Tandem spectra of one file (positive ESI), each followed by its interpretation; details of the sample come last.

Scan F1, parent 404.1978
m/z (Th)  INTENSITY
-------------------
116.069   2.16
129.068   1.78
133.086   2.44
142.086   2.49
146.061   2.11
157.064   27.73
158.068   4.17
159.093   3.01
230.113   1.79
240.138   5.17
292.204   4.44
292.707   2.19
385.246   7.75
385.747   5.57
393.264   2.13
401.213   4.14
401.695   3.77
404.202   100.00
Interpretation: Unassigned. Retention 322 s.

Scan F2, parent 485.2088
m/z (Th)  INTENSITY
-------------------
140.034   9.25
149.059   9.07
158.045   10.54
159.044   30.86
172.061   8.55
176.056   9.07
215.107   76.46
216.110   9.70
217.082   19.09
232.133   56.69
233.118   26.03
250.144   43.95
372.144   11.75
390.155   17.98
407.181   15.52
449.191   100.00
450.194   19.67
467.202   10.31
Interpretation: Likely formula C22H32N2O10 ([M+H]+, ion C22H33N2O10+). Likely class: Carboxylic acids and derivatives. Estimated probability 0.99. Retention 326 s.
Possible structures for C22H32N2O10 [M+H]+ (probability): CC(=O)NC(CC(=O)O)C(O)C(O)C(=O)NC(CC(C)C)C(O)Cc1cccc(O)c1C(=O)O (in silico) (18%) | not listed (82%)
Fragment ions: 140.034 = C6H6NO3+ | 149.059 = C9H9O2+ | 158.045 = C6H8NO4+ | 159.044 = C10H7O2+ | 172.061 = C7H10NO4+ | 176.056 = C6H10NO5+ | 215.107 = C14H15O2+ | 217.082 = C8H13N2O5+ | 232.133 = C14H18NO2+ | 233.118 = C14H17O3+ | 250.144 = C14H20NO3+ | 372.144 = C20H22NO6+ | 390.155 = C20H24NO7+ (C2H9NO3 lost) | 407.181 = C20H27N2O7+ (C2H6O3 lost) | 449.191 = C22H29N2O8+ (2 H2O lost) | 467.202 = C22H31N2O9+ (H2O lost)

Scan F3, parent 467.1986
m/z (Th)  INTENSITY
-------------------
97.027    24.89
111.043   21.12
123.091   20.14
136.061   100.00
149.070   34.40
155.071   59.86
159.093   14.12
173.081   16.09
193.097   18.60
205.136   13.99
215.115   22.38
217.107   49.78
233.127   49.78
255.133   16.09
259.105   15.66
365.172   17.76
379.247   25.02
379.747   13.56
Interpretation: Ion formula C22H31N2O9+; adduct and structure open. Another ion of the same compound would help confirm this. Estimated probability 0.92. Retention 328 s.
Fragment ions: 97.027 = C5H5O2+ | 111.043 = C6H7O2+ | 123.091 = C7H11N2+ | 136.061 = C4H10NO4+ | 149.070 = C8H9N2O+ | 155.071 = C8H11O3+ | 173.081 = C8H13O4+ | 193.097 = C10H13N2O2+ | 217.107 = C10H17O5+ | 233.127 = C13H17N2O2+ | 255.133 = C12H19N2O4+ | 259.105 = C14H15N2O3+ | 365.172 = C18H25N2O6+

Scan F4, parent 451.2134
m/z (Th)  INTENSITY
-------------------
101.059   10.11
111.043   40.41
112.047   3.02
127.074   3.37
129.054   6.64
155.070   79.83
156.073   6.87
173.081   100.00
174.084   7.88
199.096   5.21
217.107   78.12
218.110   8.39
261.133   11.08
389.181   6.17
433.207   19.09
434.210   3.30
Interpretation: Likely formula C20H34O11 ([M+H]+, ion C20H35O11+). Likely class: Carboxylic acids and derivatives. Estimated probability 1.00. Retention 358 s.
Possible structures for C20H34O11 [M+H]+ (probability): O=C(O)CCCCC(=O)OCCOCCOC(=O)CCCCC(=O)OCCOCCO (in silico) (8%) | O=C(CCCCC(=O)OCCOCCOC(=O)CCCCC(=O)OCCO)OCCO (in silico) (6%) | not listed (86%)
Fragment ions: 101.059 = C5H9O2+ | 111.043 = C6H7O2+ | 129.054 = C6H9O3+ | 155.070 = C8H11O3+ | 173.081 = C8H13O4+ | 199.096 = C10H15O4+ | 217.107 = C10H17O5+ | 261.133 = C12H21O6+ | 389.181 = C18H29O9+ (C2H6O2 lost) | 433.207 = C20H33O10+ (H2O lost)

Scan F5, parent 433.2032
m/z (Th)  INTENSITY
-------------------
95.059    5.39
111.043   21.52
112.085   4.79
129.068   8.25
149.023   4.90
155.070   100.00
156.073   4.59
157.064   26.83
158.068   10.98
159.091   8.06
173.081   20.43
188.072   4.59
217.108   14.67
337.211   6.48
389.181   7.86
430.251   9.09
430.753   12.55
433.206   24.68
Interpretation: Ion formula C20H33O10+; adduct and structure open. Another ion of the same compound would help confirm this. Estimated probability 0.96. Retention 359 s.
Fragment ions: 111.043 = C6H7O2+ | 129.068 = C10H9+ | 149.023 = C8H5O3+ | 155.070 = C8H11O3+ | 157.064 = C11H9O+ | 173.081 = C8H13O4+ | 217.108 = C10H17O5+ | 389.181 = C18H29O9+ (C2H4O lost) | 433.206 = C20H33O10+ precursor

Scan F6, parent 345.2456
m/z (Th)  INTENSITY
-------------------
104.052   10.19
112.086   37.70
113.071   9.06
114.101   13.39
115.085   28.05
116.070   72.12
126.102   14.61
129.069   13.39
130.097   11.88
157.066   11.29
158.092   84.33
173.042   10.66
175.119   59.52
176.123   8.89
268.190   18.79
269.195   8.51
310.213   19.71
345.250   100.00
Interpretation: Likely formula C16H32N4O4 ([M+H]+, ion C16H33N4O4+). Likely class: Carboxylic acids and derivatives. Estimated probability 0.96. Retention 359 s.
Possible structures for C16H32N4O4 [M+H]+ (probability): CCCCCCCC(O)CC(=O)NC(CCCNC(=N)N)C(=O)O (in silico) (21%) | not listed (79%)
Fragment ions: 112.086 = C5H10N3+ | 113.071 = C5H9N2O+ | 114.101 = C5H12N3+ | 115.085 = C5H11N2O+ | 116.070 = C5H10NO2+ | 126.102 = C6H12N3+ | 129.069 = C10H9+ | 130.097 = C5H12N3O+ | 157.066 = C11H9O+ | 158.092 = C6H12N3O2+ | 268.190 = C15H26NO3+ (CH7N3O lost) | 310.213 = C16H28N3O3+ (H2O + NH3 lost) | 345.250 = C16H33N4O4+ precursor

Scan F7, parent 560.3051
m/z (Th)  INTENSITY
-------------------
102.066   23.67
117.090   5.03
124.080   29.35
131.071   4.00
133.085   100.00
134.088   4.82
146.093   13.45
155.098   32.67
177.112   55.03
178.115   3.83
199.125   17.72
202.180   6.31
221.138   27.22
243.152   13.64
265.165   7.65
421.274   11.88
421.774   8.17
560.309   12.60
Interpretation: Not annotated. Retention 365 s.

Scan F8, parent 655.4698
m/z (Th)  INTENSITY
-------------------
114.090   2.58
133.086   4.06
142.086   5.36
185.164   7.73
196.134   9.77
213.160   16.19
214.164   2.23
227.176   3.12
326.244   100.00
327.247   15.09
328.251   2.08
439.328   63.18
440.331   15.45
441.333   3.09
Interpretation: Likely formula C33H62N6O7 ([M+H]+, ion C33H63N6O7+). Likely class: Carboxylic acids and derivatives. Estimated probability 0.96. Retention 380 s.
Fragment ions: 142.086 = C7H12NO2+ | 185.164 = C10H21N2O+ | 196.134 = C11H18NO2+ | 213.160 = C11H21N2O2+ | 439.328 = C23H43N4O4+

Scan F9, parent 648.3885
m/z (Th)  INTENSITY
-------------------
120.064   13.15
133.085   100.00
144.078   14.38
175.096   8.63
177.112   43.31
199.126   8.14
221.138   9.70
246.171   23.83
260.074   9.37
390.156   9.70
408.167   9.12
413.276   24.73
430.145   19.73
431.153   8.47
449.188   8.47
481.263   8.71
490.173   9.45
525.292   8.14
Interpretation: Not annotated. Retention 383 s.

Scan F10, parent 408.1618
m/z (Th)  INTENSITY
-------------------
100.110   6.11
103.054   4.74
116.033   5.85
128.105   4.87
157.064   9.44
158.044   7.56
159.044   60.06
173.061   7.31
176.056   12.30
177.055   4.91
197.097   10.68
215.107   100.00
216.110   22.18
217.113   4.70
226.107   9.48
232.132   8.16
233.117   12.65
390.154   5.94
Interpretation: Likely formula C20H25NO8 ([M+H]+, ion C20H26NO8+). Estimated probability 0.96. Retention 385 s.
Possible structures for C20H25NO8 [M+H]+ (probability): CC(C)CC(NC(=O)C(O)C1OC(=O)CC1O)C1Cc2cccc(O)c2C(=O)O1 (in silico) (17%) | not listed (83%)
Fragment ions: 100.110 = C6H14N+ | 103.054 = C8H7+ | 116.033 = C4H6NO3+ | 128.105 = C7H14NO+ | 157.064 = C11H9O+ | 158.044 = C6H8NO4+ | 159.044 = C10H7O2+ | 176.056 = C6H10NO5+ | 177.055 = C10H9O3+ | 197.097 = C14H13O+ | 215.107 = C14H15O2+ | 226.107 = C11H16NO4+ | 232.132 = C14H18NO2+ | 233.117 = C14H17O3+ | 390.154 = C20H24NO7+ (H2O lost)

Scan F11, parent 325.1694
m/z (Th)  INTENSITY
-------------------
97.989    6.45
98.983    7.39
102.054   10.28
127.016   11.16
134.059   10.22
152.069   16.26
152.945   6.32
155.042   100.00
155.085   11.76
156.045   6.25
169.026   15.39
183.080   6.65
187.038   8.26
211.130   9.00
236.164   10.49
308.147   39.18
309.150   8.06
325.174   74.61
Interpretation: Likely formula C14H26N2O5 ([M+Na]+, ion C14H26N2NaO5+). Estimated probability 0.90. Retention 391 s.
Possible structures for C14H26N2O5 [M+Na]+ (probability): 3-hydroxydecanoyl asparagine, CCCCCCCC(O)CC(=O)NC(CC(N)=O)C(=O)O (in silico) (15%) | not listed (85%)
Fragment ions: 102.054 = C4H8NO2+ | 134.059 = C8H8NO+ | 155.085 = C12H11+ | 183.080 = C13H11O+ | 236.164 = C14H22NO2+ (H4NNaO3 lost) | 308.147 = C14H23NNaO5+ (NH3 lost) | 325.174 = C14H26N2NaO5+ precursor

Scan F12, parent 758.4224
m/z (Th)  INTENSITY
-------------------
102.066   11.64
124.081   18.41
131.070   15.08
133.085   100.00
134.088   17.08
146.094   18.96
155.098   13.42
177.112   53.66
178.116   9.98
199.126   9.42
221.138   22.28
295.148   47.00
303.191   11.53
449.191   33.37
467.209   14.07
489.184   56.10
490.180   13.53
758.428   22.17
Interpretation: Unassigned. Retention 392 s.

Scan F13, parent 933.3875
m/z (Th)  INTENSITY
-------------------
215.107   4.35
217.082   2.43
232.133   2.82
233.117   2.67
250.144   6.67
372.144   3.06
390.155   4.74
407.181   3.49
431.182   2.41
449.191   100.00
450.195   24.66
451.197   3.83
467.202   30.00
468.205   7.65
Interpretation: Ion formula C44H61N4O18+; adduct and structure open. Estimated probability 0.92. Retention 395 s.
Possible structures for C22H30N2O9 [2M+H]+ (probability): CC(=O)NC(CC(=O)O)C(O)C(O)C(=O)NC(CC(C)C)C1Cc2cccc(O)c2C(=O)O1 (in silico) (15%) | not listed (85%)
Fragment ions: 215.107 = C14H15O2+ | 250.144 = C14H20NO3+

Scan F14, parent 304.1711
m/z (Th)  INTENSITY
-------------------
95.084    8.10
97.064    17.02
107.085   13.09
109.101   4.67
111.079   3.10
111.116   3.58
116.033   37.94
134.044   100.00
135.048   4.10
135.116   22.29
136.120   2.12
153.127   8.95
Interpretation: Likely formula C14H25NO6 ([M+H]+, ion C14H26NO6+). Likely class: Carboxylic acids and derivatives. Estimated probability 0.99. Retention 405 s.
Possible structures for C14H25NO6 [M+H]+ (probability): 3-hydroxydecanoyl aspartic acid, CCCCCCCC(O)CC(=O)NC(CC(=O)O)C(=O)O (in silico) (15%) | not listed (85%)
Fragment ions: 95.084 = C7H11+ | 97.064 = C6H9O+ | 107.085 = C8H11+ | 109.101 = C8H13+ | 116.033 = C4H6NO3+ | 134.044 = C4H8NO4+ | 135.116 = C10H15+ | 153.127 = C10H17O+

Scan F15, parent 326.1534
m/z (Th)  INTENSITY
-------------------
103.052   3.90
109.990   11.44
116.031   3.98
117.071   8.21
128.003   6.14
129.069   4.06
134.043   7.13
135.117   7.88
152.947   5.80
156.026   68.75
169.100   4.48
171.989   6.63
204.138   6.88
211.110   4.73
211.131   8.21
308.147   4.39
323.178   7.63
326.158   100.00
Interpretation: Likely formula C14H25NO6 ([M+Na]+, ion C14H25NNaO6+). Likely class: Carboxylic acids and derivatives. Another ion of the same compound would help confirm this. Estimated probability 0.91. Retention 406 s.
Fragment ions: 116.031 = C2H7NNaO3+ | 117.071 = C9H9+ | 129.069 = C10H9+ | 134.043 = C4H8NO4+ | 135.117 = C10H15+ | 156.026 = C4H7NNaO4+ | 204.138 = C13H18NO+ | 308.147 = C14H23NNaO5+ (H2O lost) | 326.158 = C14H25NNaO6+ precursor

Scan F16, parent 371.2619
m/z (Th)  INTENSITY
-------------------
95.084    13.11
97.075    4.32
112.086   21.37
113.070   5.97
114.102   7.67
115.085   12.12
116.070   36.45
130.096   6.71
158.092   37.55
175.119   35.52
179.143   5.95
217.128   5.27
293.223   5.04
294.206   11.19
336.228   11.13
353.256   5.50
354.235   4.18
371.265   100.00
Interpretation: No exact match. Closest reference: 3-hydroxylauroyl arginine, CCCCCCCCCC(O)CC(=O)NC(=N)NCCCC(N)C(=O)O ([M+H]+ 373.2809), shifted by -2.0157 (-H2). (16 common, 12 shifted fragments) That gives C18H34N4O4 ([M+H]+). The link is tentative. Retention 409 s.
Fragment ions: 95.084 = C7H11+ | 97.075 = C5H9N2+ | 112.086 = C5H10N3+ | 113.070 = C5H9N2O+ | 114.102 = C5H12N3+ | 115.085 = C5H11N2O+ | 116.070 = C5H10NO2+ | 130.096 = C5H12N3O+ | 158.092 = C6H12N3O2+ | 175.119 = C6H15N4O2+ | 179.143 = C12H19O+ | 217.128 = C8H17N4O3+ | 293.223 = C17H29N2O2+ (CH6N2O2 lost) | 294.206 = C17H28NO3+ (CH7N3O lost) | 336.228 = C18H30N3O3+ (H2O + NH3 lost) | 353.256 = C18H33N4O3+ (H2O lost) | 354.235 = C18H32N3O4+ (NH3 lost) | 371.265 = C18H35N4O4+ precursor

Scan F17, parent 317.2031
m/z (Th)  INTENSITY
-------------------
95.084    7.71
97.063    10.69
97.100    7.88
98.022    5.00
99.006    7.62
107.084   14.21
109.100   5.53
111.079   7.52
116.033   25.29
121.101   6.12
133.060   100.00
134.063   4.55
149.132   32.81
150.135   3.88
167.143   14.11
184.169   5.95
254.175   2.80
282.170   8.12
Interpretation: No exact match. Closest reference: FA 11:1 amide of asparagine ([M+H]+ 299.1965), shifted by +18.0106 (+H2O). (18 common, 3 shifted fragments) That gives C15H29N2O5+. Treat the relationship as a lead only. Retention 421 s.
Fragment ions: 95.084 = C7H11+ | 97.063 = C6H9O+ | 98.022 = C4H4NO2+ | 99.006 = C4H3O3+ | 107.084 = C8H11+ | 111.079 = C7H11O+ | 116.033 = C4H6NO3+ | 121.101 = C9H13+ | 133.060 = C4H9N2O3+ | 149.132 = C11H17+ | 167.143 = C11H19O+ | 184.169 = C11H22NO+ | 254.175 = C14H24NO3+ (CH5NO2 lost) | 282.170 = C15H24NO4+ (H2O + NH3 lost)

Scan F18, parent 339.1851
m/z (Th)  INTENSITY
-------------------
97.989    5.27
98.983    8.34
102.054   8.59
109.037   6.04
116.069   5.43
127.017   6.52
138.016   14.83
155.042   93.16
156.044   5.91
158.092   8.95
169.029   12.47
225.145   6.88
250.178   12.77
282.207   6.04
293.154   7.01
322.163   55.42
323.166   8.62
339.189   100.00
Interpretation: Likely formula C15H28N2O5 ([M+Na]+, ion C15H28N2NaO5+). Estimated probability 0.88. Retention 423 s.
Possible structures for C15H28N2O5 [M+Na]+ (probability): 3-hydroxyundecanoyl asparagine, CCCCCCCCC(O)CC(=O)NC(CC(N)=O)C(=O)O (in silico) (13%) | not listed (87%)
Fragment ions: 102.054 = C4H8NO2+ | 109.037 = C3H6N2NaO+ | 116.069 = C5H10NO2+ | 138.016 = C4H5NNaO3+ | 158.092 = C9H13NNa+ | 322.163 = C15H25NNaO5+ (NH3 lost) | 339.189 = C15H28N2NaO5+ precursor

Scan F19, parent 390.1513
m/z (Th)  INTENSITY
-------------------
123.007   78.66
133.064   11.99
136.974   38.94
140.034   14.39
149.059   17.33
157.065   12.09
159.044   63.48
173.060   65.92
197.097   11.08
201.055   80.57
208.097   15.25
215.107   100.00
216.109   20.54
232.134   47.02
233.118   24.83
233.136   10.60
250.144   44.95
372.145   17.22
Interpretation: Likely formula C20H23NO7 ([M+H]+, ion C20H24NO7+). Estimated probability 0.96. Retention 449 s.
Possible structures for C20H23NO7 [M+H]+ (probability): AI-77-F, CC(C)CC(NC(=O)C(O)C1C=CC(=O)O1)C1Cc2cccc(O)c2C(=O)O1 (24%) | CC(C)CC(NC(=O)C=C1C=CC(=O)O1)C(O)Cc1cccc(O)c1C(=O)O (in silico) (3%) | not listed (73%)
Fragment ions: 133.064 = C9H9O+ | 140.034 = C6H6NO3+ | 149.059 = C9H9O2+ | 157.065 = C11H9O+ | 159.044 = C10H7O2+ | 173.060 = C11H9O2+ | 197.097 = C14H13O+ | 201.055 = C12H9O3+ | 208.097 = C11H14NO3+ | 215.107 = C14H15O2+ | 232.134 = C14H18NO2+ | 250.144 = C14H20NO3+ | 372.145 = C20H22NO6+ (H2O lost)

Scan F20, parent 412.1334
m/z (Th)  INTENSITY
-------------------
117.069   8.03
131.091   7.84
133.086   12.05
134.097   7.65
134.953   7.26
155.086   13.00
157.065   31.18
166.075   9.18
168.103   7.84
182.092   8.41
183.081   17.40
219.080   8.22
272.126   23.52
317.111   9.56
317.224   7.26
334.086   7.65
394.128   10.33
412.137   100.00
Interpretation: Likely formula C20H23NO7 ([M+Na]+, ion C20H23NNaO7+). Another ion of the same compound would help confirm this. Estimated probability 0.91. Retention 450 s.
Fragment ions: 133.086 = C6H13O3+ | 134.097 = C9H12N+ | 155.086 = C12H11+ | 157.065 = C11H9O+ | 168.103 = C9H14NO2+ | 182.092 = C11H13NNa+ | 183.081 = C13H11O+ | 317.111 = C19H18NaO3+ (CH5NO4 lost) | 334.086 = C14H17NNaO7+ (C6H6 lost) | 394.128 = C20H21NNaO6+ (H2O lost) | 412.137 = C20H23NNaO7+ precursor

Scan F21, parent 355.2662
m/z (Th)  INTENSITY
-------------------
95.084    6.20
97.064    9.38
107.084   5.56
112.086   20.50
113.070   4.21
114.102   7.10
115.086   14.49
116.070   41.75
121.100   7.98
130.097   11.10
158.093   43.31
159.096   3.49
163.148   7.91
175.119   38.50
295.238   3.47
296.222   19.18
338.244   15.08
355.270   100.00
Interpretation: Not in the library, but it fragments like FA 14:1 amide of arginine offset by -28.0313 = -C2H4. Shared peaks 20, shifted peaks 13. Formula C18H34N4O3, [M+H]+. Reads as C2H4 fewer (chain two carbons shorter). Retention 453 s.
Fragment ions: 95.084 = C7H11+ | 107.084 = C8H11+ | 112.086 = C5H10N3+ | 113.070 = C5H9N2O+ | 114.102 = C5H12N3+ | 115.086 = C5H11N2O+ | 116.070 = C5H10NO2+ | 121.100 = C9H13+ | 130.097 = C5H12N3O+ | 158.093 = C6H12N3O2+ | 163.148 = C12H19+ | 175.119 = C6H15N4O2+ | 295.238 = C17H31N2O2+ (CH4N2O lost) | 296.222 = C17H30NO3+ (CH5N3 lost) | 338.244 = C18H32N3O3+ (NH3 lost) | 355.270 = C18H35N4O3+ precursor

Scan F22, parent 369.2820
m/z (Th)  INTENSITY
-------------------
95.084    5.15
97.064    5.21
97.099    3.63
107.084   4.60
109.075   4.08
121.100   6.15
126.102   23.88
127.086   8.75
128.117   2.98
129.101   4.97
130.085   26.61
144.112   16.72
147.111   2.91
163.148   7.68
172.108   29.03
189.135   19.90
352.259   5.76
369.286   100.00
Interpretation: Level 3: related to FA 12:1 amide of arginine, with +CH2 (+14.0157 Da). 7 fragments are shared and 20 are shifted. Likely C19H36N4O3, observed as [M+H]+. Suggests one more CH2 (methylated form or homolog). The link is tentative. Retention 459 s.
Fragment ions: 95.084 = C7H11+ | 97.099 = C7H13+ | 107.084 = C8H11+ | 121.100 = C9H13+ | 126.102 = C6H12N3+ | 128.117 = C6H14N3+ | 129.101 = C6H13N2O+ | 130.085 = C6H12NO2+ | 144.112 = C6H14N3O+ | 147.111 = C6H15N2O2+ | 163.148 = C12H19+ | 172.108 = C7H14N3O2+ | 189.135 = C7H17N4O2+ | 352.259 = C19H34N3O3+ (NH3 lost) | 369.286 = C19H37N4O3+ precursor

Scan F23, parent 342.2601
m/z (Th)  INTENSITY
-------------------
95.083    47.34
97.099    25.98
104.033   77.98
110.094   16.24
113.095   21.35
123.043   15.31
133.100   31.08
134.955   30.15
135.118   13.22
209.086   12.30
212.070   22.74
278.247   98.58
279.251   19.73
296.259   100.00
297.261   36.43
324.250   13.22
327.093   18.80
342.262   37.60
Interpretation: Ion formula C19H36NO4+; adduct and structure open. Estimated probability 0.99. Retention 464 s.
Fragment ions: 95.083 = C7H11+ | 104.033 = C3H6NO3+ | 110.094 = C7H12N+ | 113.095 = C7H13O+ | 123.043 = C7H7O2+ | 133.100 = C10H13+ | 135.118 = C10H15+ | 278.247 = C18H32NO+ (CH2O2 + H2O lost) | 296.259 = C18H34NO2+ (CH2O2 lost) | 324.250 = C19H34NO3+ (H2O lost) | 342.262 = C19H36NO4+ precursor

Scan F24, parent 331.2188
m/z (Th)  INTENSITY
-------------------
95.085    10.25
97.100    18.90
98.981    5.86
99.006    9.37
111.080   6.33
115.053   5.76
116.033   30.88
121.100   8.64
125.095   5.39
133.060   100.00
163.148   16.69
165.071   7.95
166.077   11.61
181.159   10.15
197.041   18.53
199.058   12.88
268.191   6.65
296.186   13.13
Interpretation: Likely formula C16H30N2O5 ([M+H]+, ion C16H31N2O5+). Likely class: Carboxylic acids and derivatives. Estimated probability 0.95. Retention 470 s.
Fragment ions: 95.085 = C7H11+ | 97.100 = C7H13+ | 99.006 = C4H3O3+ | 111.080 = C7H11O+ | 115.053 = C9H7+ | 116.033 = C4H6NO3+ | 121.100 = C9H13+ | 125.095 = C8H13O+ | 133.060 = C4H9N2O3+ | 163.148 = C12H19+ | 165.071 = C13H9+ | 181.159 = C12H21O+ | 268.191 = C15H26NO3+ (CH5NO2 lost) | 296.186 = C16H26NO4+ (H2O + NH3 lost)

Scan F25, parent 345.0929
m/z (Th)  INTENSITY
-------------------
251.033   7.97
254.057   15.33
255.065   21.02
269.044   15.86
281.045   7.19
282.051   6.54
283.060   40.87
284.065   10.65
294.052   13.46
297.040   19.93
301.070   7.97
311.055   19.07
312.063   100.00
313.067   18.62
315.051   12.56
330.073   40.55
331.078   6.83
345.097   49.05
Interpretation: Likely formula C18H16O7 ([M+H]+, ion C18H17O7+). Likely class: Anthracenes. Estimated probability 0.99. Retention 485 s.
Fragment ions: 255.065 = C15H11O4+ (C3H6O3 lost) | 269.044 = C15H9O5+ (C3H8O2 lost) | 281.045 = C16H9O5+ (C2H8O2 lost) | 283.060 = C16H11O5+ (C2H6O2 lost) | 297.040 = C16H9O6+ (C2H8O lost) | 301.070 = C16H13O6+ (C2H4O lost) | 311.055 = C17H11O6+ (CH6O lost) | 315.051 = C16H11O7+ (C2H6 lost) | 345.097 = C18H17O7+ precursor

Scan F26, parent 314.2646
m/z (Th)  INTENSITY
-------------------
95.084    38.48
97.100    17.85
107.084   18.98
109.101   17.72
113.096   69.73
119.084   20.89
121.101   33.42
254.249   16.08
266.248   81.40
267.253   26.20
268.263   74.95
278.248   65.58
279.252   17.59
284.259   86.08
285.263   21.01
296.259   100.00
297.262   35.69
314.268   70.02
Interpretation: Ion formula C18H36NO3+; adduct and structure open. Estimated probability 0.93. Retention 485 s.
Fragment ions: 95.084 = C7H11+ | 97.100 = C7H13+ | 107.084 = C8H11+ | 109.101 = C8H13+ | 113.096 = C7H13O+ | 119.084 = C9H11+ | 121.101 = C9H13+ | 254.249 = C16H32NO+ (C2H4O2 lost) | 266.248 = C17H32NO+ (CH4O2 lost) | 268.263 = C17H34NO+ (CH2O2 lost) | 278.248 = C18H32NO+ (2 H2O lost) | 284.259 = C17H34NO2+ (CH2O lost) | 296.259 = C18H34NO2+ (H2O lost) | 314.268 = C18H36NO3+ precursor

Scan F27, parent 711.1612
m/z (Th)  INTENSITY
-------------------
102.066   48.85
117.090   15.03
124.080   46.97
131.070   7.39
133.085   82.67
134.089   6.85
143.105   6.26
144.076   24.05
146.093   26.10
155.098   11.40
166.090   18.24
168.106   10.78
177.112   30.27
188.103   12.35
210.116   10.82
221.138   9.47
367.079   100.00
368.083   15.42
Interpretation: Ion formula C36H32NaO14+; adduct and structure open. Estimated probability 0.98. Retention 486 s.
Fragment ions: 117.090 = C6H13O2+ | 131.070 = C6H11O3+ | 133.085 = C6H13O3+ | 143.105 = C8H15O2+ | 177.112 = C8H17O4+

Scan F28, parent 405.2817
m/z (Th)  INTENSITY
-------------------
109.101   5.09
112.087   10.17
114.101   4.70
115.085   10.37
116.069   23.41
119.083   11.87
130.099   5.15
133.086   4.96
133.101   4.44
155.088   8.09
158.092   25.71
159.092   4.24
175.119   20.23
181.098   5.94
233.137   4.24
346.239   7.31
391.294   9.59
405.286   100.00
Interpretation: Likely formula C22H36N4O3 ([M+H]+, ion C22H37N4O3+). Likely class: Carboxylic acids and derivatives. Estimated probability 0.80. Retention 487 s.
Fragment ions: 109.101 = C8H13+ | 112.087 = C5H10N3+ | 114.101 = C5H12N3+ | 115.085 = C5H11N2O+ | 116.069 = C5H10NO2+ | 119.083 = C9H11+ | 133.101 = C10H13+ | 158.092 = C6H12N3O2+ | 159.092 = C10H11N2+ | 175.119 = C6H15N4O2+ | 181.098 = C14H13+ | 233.137 = C12H17N4O+ | 346.239 = C21H32NO3+ (CH5N3 lost) | 405.286 = C22H37N4O3+ precursor

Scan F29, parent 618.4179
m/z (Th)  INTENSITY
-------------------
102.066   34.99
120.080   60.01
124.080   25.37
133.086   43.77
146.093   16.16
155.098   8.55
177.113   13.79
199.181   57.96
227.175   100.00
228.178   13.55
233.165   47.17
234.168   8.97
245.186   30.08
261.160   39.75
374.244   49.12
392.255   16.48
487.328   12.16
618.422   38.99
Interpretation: Likely formula C33H55N5O6 ([M+H]+, ion C33H56N5O6+). Estimated probability 0.98. Retention 491 s.
Fragment ions: 102.066 = C3H8N3O+ | 120.080 = C8H10N+ | 199.181 = C11H23N2O+ | 233.165 = C14H21N2O+ | 245.186 = C12H25N2O3+ | 374.244 = C21H32N3O3+ | 392.255 = C21H34N3O4+ | 618.422 = C33H56N5O6+ precursor

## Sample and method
Organism or sample type: Photorhabdus or Xenorhabdus
MS platform: impact
Study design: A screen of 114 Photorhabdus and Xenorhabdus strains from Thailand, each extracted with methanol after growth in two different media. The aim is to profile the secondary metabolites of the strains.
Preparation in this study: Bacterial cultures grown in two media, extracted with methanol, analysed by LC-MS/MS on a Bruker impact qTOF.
Extract: methanol
Material: bacterial culture extract
Method: Bruker impact qTOF LC-MS/MS
Data set: PhotoXeno Thai screen
Keywords: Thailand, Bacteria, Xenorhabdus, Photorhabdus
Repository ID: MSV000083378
